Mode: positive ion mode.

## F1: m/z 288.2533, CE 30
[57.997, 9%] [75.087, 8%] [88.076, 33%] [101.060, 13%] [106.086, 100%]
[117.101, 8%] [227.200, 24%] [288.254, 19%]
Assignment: Main product ions: 227.200 C14H27O2+, 106.086 C4H12NO2+, 101.060 C5H9O2+, 88.076 C4H10NO+. Lauryl diethanolamide, CCCCCCCCCCCC(=O)N(CCO)CCO or a close isomer (C16H33NO3, [M+H]+). Likely class: Fatty Acyls. Observed at 3.6 min.
Ranked candidates for C16H33NO3 [M+H]+: Lauryl diethanolamide, CCCCCCCCCCCC(=O)N(CCO)CCO: 16% | other: 84%

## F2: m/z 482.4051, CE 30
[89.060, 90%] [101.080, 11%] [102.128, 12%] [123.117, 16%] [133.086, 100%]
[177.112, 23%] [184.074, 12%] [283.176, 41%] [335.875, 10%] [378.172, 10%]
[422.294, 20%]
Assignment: Ion C25H56NO7+, likely [M+NH4]+ of C25H52O7; structure open. Likely class: Organooxygen compounds. Observed at 3.7 min.
Ranked candidates for C25H52O7 [M+NH4]+: CCCCCCCCCCCCCOCCOCCOCCOCCOCCOCCO: 28% | CCCCCCCCCCCC(C)OCCOCCOCCOCCOCCOCCO (in silico): 6% | other: 66%

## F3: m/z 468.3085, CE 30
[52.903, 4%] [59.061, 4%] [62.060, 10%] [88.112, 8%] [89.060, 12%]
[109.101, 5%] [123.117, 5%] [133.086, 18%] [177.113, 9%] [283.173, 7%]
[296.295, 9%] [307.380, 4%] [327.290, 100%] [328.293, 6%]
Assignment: Assigned ions: 327.290 C20H39O3+, 296.295 C19H38NO+, 177.113 C8H17O4+, 133.086 C6H13O3+, 89.060 C4H9O2+, 62.060 C2H8NO+. Lipid: LPE 17:0 (C22H46NO7P, [M+H]+). Observed at 3.7 min.

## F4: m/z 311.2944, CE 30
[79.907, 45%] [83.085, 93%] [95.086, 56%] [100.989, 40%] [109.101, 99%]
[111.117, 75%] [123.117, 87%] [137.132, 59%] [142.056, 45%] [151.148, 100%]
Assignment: Assigned ions: 151.148 C11H19+, 137.132 C10H17+, 123.117 C9H15+, 111.117 C8H15+, 109.101 C8H13+, 83.085 C6H11+. Ion formula C20H39O2+; adduct and structure open. Observed at 3.7 min.

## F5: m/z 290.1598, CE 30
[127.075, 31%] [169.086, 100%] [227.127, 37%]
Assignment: Main product ions: 227.127 C12H19O4+, 169.086 C9H13O3+, 127.075 C7H11O2+. Ion C13H24NO6+, likely [M+NH4]+ of C13H20O6; structure open. Observed at 3.7 min.

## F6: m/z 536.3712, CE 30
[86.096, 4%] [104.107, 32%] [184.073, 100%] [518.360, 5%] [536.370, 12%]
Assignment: Main product ions: 518.360 C27H53NO6P+, 184.073 C5H15NO4P+, 104.107 C5H14NO+. [M+H]+ of LPC 19:1, C27H54NO7P (rule-based lipid annotation). Observed at 3.7 min.

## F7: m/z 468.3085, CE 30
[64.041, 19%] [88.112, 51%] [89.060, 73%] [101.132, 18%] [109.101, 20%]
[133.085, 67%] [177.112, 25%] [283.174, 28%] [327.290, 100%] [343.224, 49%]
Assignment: Fragment formulas: 327.290 C20H39O3+, 133.085 C6H13O3+, 89.060 C4H9O2+. Ion formula C22H47NO7P+; adduct and structure open. Likely class: Glycerophospholipids. Observed at 3.8 min.

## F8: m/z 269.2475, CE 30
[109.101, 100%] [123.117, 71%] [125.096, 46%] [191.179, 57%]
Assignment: Ion formula C17H33O2+; adduct and structure open. Observed at 3.6 min.

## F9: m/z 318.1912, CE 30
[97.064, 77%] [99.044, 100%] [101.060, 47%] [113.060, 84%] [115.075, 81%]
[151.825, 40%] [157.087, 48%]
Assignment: Fragment formulas: 113.060 C6H9O2+, 99.044 C5H7O2+. Ion formula C15H28NO6+; adduct and structure open. Observed at 3.8 min.

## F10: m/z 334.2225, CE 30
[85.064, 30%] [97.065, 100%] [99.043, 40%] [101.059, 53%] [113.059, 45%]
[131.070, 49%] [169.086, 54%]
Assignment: Assigned ions: 169.086 C9H13O3+, 131.070 C6H11O3+, 113.059 C6H9O2+, 101.059 C5H9O2+, 99.043 C5H7O2+, 97.065 C6H9O+. Ion formula C16H32NO6+; adduct and structure open. Observed at 3.8 min.

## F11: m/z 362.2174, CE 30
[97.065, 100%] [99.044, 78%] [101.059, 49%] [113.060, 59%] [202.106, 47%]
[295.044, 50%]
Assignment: Peaks explained: 202.106 C9H16NO4+, 113.060 C6H9O2+, 101.059 C5H9O2+, 99.044 C5H7O2+, 97.065 C6H9O+. Ion formula C17H32NO7+; adduct and structure open. Observed at 3.6 min.

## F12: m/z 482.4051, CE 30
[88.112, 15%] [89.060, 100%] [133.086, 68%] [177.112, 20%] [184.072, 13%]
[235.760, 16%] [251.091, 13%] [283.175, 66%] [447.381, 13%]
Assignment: Ion C25H56NO7+, likely [M+NH4]+ of C25H52O7; structure open. Likely class: Organooxygen compounds. Observed at 3.6 min.
Ranked candidates for C25H52O7 [M+NH4]+: CCCCCCCCCCCCCOCCOCCOCCOCCOCCOCCO: 28% | CCCCCCCCCCCC(C)OCCOCCOCCOCCOCCOCCO (in silico): 6% | other: 66%

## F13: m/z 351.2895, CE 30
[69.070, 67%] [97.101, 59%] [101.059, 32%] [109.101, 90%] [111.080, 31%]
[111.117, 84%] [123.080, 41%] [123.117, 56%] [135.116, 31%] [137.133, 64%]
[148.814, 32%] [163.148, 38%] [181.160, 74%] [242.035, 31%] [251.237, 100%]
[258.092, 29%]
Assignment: Fragment formulas: 251.237 C17H31O+, 111.117 C8H15+, 109.101 C8H13+. Ion formula C22H39O3+; adduct and structure open. Observed at 3.8 min.

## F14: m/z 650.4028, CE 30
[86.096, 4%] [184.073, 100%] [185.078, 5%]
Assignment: Ion formula C32H61NO10P+; adduct and structure open. Likely class: Glycerophospholipids. Observed at 3.7 min.

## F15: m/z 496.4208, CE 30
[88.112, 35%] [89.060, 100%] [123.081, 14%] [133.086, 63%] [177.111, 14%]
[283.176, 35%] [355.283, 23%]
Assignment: Assigned ions: 283.176 C12H27O7+, 123.081 C8H11O+. Ion formula C26H58NO7+; adduct and structure open. Observed at 3.6 min.

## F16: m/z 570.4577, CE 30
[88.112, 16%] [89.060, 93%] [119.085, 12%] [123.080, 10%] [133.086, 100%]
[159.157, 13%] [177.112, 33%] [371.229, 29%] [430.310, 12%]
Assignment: Assigned ions: 177.112 C8H17O4+, 133.086 C6H13O3+, 123.080 C8H11O+, 119.085 C9H11+, 89.060 C4H9O2+. Ion C29H64NO9+, likely [M+NH4]+ of C29H60O9; structure open. Likely class: Organooxygen compounds. Observed at 3.7 min.
Ranked candidates for C29H60O9 [M+NH4]+: CCCCCCCCCCCC(C)OCCOCCOCCOCCOCCOCCOCCOCCO: 26% | CCCCCCCCCCCCCOCCOCCOCCOCCOCCOCCOCCOCCO: 14% | CCCCCCCCCCC(CC)OCCOCCOCCOCCOCCOCCOCCOCCO (in silico): 4% | CCCCCCC(CCCCCC)OCCOCCOCCOCCOCCOCCOCCOCCO (in silico): 3% | other: 53%

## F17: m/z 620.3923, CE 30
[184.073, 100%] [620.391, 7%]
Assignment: Ion formula C31H59NO9P+; adduct and structure open. Likely class: Glycerophospholipids. Observed at 3.7 min.

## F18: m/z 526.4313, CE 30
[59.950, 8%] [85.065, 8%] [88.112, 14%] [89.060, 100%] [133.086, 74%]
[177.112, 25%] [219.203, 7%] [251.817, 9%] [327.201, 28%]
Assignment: Assigned ions: 327.201 C14H31O8+, 85.065 C5H9O+. Ion C27H60NO8+, likely [M+NH4]+ of C27H56O8; structure open. Likely class: Organooxygen compounds. Observed at 3.6 min.
Ranked candidates for C27H56O8 [M+NH4]+: CCCCCCCCCCCCCOCCOCCOCCOCCOCCOCCOCCO: 19% | CCCCCCCCCCCC(C)OCCOCCOCCOCCOCCOCCOCCO (in silico): 10% | other: 71%

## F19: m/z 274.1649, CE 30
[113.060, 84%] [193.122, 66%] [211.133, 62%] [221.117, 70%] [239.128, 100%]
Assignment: Main product ions: 239.128 C13H19O4+, 221.117 C13H17O3+, 193.122 C12H17O2+, 113.060 C6H9O2+. Ion formula C13H24NO5+; adduct and structure open. Observed at 3.6 min.

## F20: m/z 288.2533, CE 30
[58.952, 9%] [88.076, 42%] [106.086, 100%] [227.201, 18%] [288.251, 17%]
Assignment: Fragments: 227.201 C14H27O2+, 106.086 C4H12NO2+, 88.076 C4H10NO+. Lauryl diethanolamide, CCCCCCCCCCCC(=O)N(CCO)CCO or a close isomer (C16H33NO3, [M+H]+). Likely class: Fatty Acyls. Observed at 3.7 min.
Ranked candidates for C16H33NO3 [M+H]+: Lauryl diethanolamide, CCCCCCCCCCCC(=O)N(CCO)CCO: 16% | other: 84%

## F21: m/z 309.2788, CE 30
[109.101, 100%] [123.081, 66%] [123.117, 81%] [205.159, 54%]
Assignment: Main product ions: 123.117 C9H15+, 123.081 C8H11O+, 109.101 C8H13+. Ion formula C20H37O2+; adduct and structure open. Observed at 3.6 min.

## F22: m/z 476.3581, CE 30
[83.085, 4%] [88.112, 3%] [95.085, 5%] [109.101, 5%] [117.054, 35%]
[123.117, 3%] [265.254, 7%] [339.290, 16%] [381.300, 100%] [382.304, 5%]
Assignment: Assigned ions: 381.300 C23H41O4+, 117.054 C5H9O3+, 109.101 C8H13+, 95.085 C7H11+. Ion C25H50NO7+, likely [M+NH4]+ of C25H46O7; structure open. Observed at 3.7 min.
Ranked candidates for C25H46O7 [M+NH4]+: CCCCCCCCCCCCCCCC(CC(=O)OC(CO)COC(C)=O)OC(C)=O: 9% | other: 91%

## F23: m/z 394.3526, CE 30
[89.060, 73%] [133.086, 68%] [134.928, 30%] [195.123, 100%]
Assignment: Ion formula C21H48NO5+; adduct and structure open. Observed at 3.6 min.
Ranked candidates for C21H44O5 [M+NH4]+: 2-[2-[2-(2-tridecoxyethoxy)ethoxy]ethoxy]ethanol, CCCCCCCCCCCCCOCCOCCOCCOCCO: 26% | 2-[2-[2-[2-(11-methyldodecoxy)ethoxy]ethoxy]ethoxy]ethanol, CC(C)CCCCCCCCCCOCCOCCOCCOCCO: 3% | other: 71%

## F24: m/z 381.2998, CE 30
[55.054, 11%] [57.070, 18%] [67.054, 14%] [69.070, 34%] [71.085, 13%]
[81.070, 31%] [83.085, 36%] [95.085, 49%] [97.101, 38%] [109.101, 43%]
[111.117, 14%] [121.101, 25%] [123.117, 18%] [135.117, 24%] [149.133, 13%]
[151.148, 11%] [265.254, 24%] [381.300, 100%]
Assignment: Ion formula C23H41O4+; adduct and structure open. Likely class: Glycerolipids. Observed at 3.7 min.

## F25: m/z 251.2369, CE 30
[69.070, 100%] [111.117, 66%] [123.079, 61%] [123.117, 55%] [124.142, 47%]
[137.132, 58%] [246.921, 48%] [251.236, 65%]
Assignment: Peaks explained: 111.117 C8H15+, 69.070 C5H9+. Ion formula C17H31O+; adduct and structure open. Observed at 3.6 min.

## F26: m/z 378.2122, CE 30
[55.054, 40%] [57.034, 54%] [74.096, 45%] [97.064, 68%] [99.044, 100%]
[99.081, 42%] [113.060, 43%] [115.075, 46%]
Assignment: Peaks explained: 99.044 C5H7O2+, 97.064 C6H9O+. Ion formula C17H32NO8+; adduct and structure open. Observed at 3.6 min.

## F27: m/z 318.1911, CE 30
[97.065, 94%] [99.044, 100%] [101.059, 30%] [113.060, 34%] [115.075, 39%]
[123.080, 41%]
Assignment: Fragment formulas: 123.080 C8H11O+, 115.075 C6H11O2+, 99.044 C5H7O2+, 97.065 C6H9O+. Ion formula probably C15H28NO6+. Observed at 3.6 min.

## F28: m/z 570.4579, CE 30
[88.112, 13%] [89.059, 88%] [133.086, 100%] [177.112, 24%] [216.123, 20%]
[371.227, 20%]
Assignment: Ion formula C29H64NO9+; adduct and structure open. Likely class: Organooxygen compounds. Observed at 3.8 min.

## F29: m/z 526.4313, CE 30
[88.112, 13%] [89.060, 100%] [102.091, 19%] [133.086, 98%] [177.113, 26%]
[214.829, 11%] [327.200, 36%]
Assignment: Ion C27H60NO8+, likely [M+NH4]+ of C27H56O8; structure open. Likely class: Organooxygen compounds. Observed at 3.7 min.
Ranked candidates for C27H56O8 [M+NH4]+: CCCCCCCCCCCCCOCCOCCOCCOCCOCCOCCOCCO: 19% | CCCCCCCCCCCC(C)OCCOCCOCCOCCOCCOCCOCCO (in silico): 10% | other: 71%

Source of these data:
Sample origin: Caenorhabditis elegans
Mass spectrometer: Thermo Orbitrap ID-X Tribrid
Study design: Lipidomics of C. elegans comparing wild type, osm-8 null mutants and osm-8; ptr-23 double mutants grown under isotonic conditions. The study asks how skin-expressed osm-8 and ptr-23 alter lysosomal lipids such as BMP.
Material: whole worms (day 1 adults)
Method: positive mode lipidomics, C18
Medium: NGM plates with OP50, 51 mM NaCl
Genotype: osm-8(dr170) mutant
Time: day 1 adult
Title: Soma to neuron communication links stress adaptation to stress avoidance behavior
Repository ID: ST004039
